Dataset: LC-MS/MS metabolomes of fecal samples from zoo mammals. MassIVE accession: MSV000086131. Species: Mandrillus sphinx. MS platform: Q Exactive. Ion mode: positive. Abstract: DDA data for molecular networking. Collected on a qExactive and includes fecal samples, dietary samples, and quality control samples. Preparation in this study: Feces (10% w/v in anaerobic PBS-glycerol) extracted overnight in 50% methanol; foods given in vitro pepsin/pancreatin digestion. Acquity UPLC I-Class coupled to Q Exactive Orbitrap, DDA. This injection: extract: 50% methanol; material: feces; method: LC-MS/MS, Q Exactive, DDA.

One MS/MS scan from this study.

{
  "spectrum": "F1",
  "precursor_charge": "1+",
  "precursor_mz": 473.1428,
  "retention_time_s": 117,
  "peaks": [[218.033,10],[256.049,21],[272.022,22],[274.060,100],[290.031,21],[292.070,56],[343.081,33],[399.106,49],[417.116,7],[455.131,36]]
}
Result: Level 4: C18H17FN10O5 | [M+H]+.
Annotated peaks: 274.060 = C9H5FN9O+ (loss of C9H13NO4) | 292.070 = C9H7FN9O2+ (loss of C9H11NO3) | 417.116 = C18H13N10O3+ (loss of H5FO2)
